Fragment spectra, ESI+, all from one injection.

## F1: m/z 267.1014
strong (>30%): 107.0490 [C7H7O+] 199.0748 [C13H11O2+] 267.1009 [C17H15O3+ precursor]
medium (5-30%): 64.0147 121.0281 [C7H5O2+]
weak (<5%): 145.0647 [C10H9O+] 173.0593 [C11H9O2+] 225.9397 249.0906 [C17H13O2+]
Interpretation: Ion formula C17H15O3+; adduct and structure open.

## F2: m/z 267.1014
strong (>30%): 107.0492 [C7H7O+] 199.0752 [C13H11O2+]
medium (5-30%): 64.0150 121.0285 [C7H5O2+] 225.9412 267.1013 [C17H15O3+ precursor]
Interpretation: Ion formula probably C17H15O3+.

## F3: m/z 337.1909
strong (>30%): 337.1902 [C21H25N2O2+ precursor]
medium (5-30%): 92.0291 110.0962 [C7H12N+] 130.0651 [C9H8N+] 172.0758 [C11H10NO+] 252.1375 [C17H18NO+] 266.1532 [C18H20NO+] 277.1694 [C19H21N2+] 295.1795
Interpretation: Ion formula C21H25N2O2+; adduct and structure open.

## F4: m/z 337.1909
strong (>30%): 337.1910 [C21H25N2O2+ precursor]
medium (5-30%): 92.0268 110.0966 [C7H12N+] 130.0649 [C9H8N+] 172.0762 [C11H10NO+] 252.1376 [C17H18NO+] 266.1531 [C18H20NO+] 295.1810 [C19H23N2O+]
Interpretation: Ion formula C21H25N2O2+; adduct and structure open.

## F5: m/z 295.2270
strong (>30%): 69.0705 [C5H9+] 81.0702 [C6H9+] 93.0701 [C7H9+] 95.0854 [C7H11+] 135.1170 [C10H15+] 277.2163 [C18H29O2+] 295.2267 [C18H31O3+ precursor]
Interpretation: Ion formula C18H31O3+; adduct and structure open.

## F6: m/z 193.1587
strong (>30%): 59.0498 [C3H7O+] 79.0217 93.0703 [C7H9+] 107.0856 [C8H11+] 135.1171 [C10H15+]
medium (5-30%): 92.0275 99.0807 [C6H11O+] 119.0857 [C9H11+] 193.1587 [C13H21O+ precursor]
Interpretation: Ion formula C13H21O+; adduct and structure open.

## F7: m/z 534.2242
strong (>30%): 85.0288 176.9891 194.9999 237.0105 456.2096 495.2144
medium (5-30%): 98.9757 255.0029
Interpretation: No confident match or formula.

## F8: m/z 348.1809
strong (>30%): 217.1222 [C14H17O2+] 257.1536 [C17H21O2+] 275.1642 [C17H23O3+] 303.1590 [C18H23O4+] 313.1434 [C19H21O4+] 348.1806 [C19H26NO5+ precursor]
medium (5-30%): 79.0216 95.0858 [C7H11+] 109.1013 [C8H13+] 121.1011 [C9H13+] 151.0754 [C9H11O2+] 165.0914 [C10H13O2+] 211.1487 [C16H19+] 229.1589 [C16H21O+] 239.1434 [C17H19O+] 245.1532 [C16H21O2+] 247.1686 [C16H23O2+] 269.1530 [C18H21O2+] 285.1479 [C18H21O3+] 295.2271 302.1752 [C18H24NO3+] 330.1705 [C19H24NO4+]
Interpretation: Ion formula probably C19H26NO5+.

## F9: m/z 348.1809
strong (>30%): 217.1224 [C14H17O2+] 275.1638 [C17H23O3+] 303.1591 [C18H23O4+] 348.1806 [C19H26NO5+ precursor]
medium (5-30%): 79.0216 92.0251 [C6H4O+•] 92.0301 211.1486 [C16H19+] 215.1056 229.1586 [C16H21O+] 245.1532 [C16H21O2+] 247.1692 [C16H23O2+] 256.1693 [C17H22NO+] 257.1534 [C17H21O2+] 269.1544 [C18H21O2+] 285.1477 [C18H21O3+] 302.1759 [C18H24NO3+] 313.1422 330.1702 [C19H24NO4+]
Interpretation: Ion formula probably C19H26NO5+.

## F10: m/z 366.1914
strong (>30%): 275.1642 [C17H23O3+] 348.1806 [C19H26NO5+]
medium (5-30%): 92.0295 217.1226 [C14H17O2+] 229.1587 [C16H21O+] 245.1533 [C16H21O2+] 257.1532 [C17H21O2+] 303.1576
Interpretation: Ion formula probably C19H28NO6+.

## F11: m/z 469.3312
strong (>30%): 469.3310 [C30H45O4+ precursor]
medium (5-30%): 81.0704 [C6H9+] 93.0701 [C7H9+] 95.0858 [C7H11+] 107.0856 [C8H11+] 109.1012 [C8H13+] 119.0856 [C9H11+] 121.1010 [C9H13+] 123.1169 [C9H15+] 133.1012 [C10H13+] 135.1167 [C10H15+] 147.1168 [C11H15+] 149.1327 [C11H17+] 161.1326 [C12H17+] 163.1480 [C12H19+] 189.1634 [C14H21+] 191.1793 [C14H23+] 203.1792 [C15H23+] 273.1840 [C18H25O2+] 377.3205 423.3260 [C29H43O2+] 451.3214
Interpretation: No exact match. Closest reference: Betulonic acid, C=C(C)C1CCC2(C(=O)O)CCC3(C)C(CCC4C5(C)CCC(=O)C(C)(C)C5CCC43C)C12 ([M+H-H2O]+ 437.3414), shifted by +31.9898 (+O2). 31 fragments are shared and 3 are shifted. Ion formula C30H45O4+. The formula is firmer than the structure.

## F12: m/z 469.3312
strong (>30%): 469.3313 [C30H45O4+ precursor]
medium (5-30%): 81.0703 [C6H9+] 92.0298 93.0704 [C7H9+] 95.0858 [C7H11+] 105.0701 [C8H9+] 107.0854 [C8H11+] 109.1009 [C8H13+] 119.0859 [C9H11+] 121.1013 [C9H13+] 123.1170 [C9H15+] 135.1167 [C10H15+] 147.1169 [C11H15+] 149.1326 [C11H17+] 163.1485 [C12H19+] 189.1634 [C14H21+] 191.1792 [C14H23+] 203.1788 [C15H23+] 273.1840 377.3206 423.3267 [C29H43O2+] 451.3189
Interpretation: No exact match. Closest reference: Maslinic acid, CC1(C)CCC2(C(=O)O)CCC3(C)C(=CCC4C5(C)CC(O)C(O)C(C)(C)C5CCC43C)C2C1 ([M+H-H2O]+ 455.3520), shifted by +13.9793 (+O -H2). (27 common, 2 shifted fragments) Ion formula C30H45O4+. Treat the relationship as a lead only.
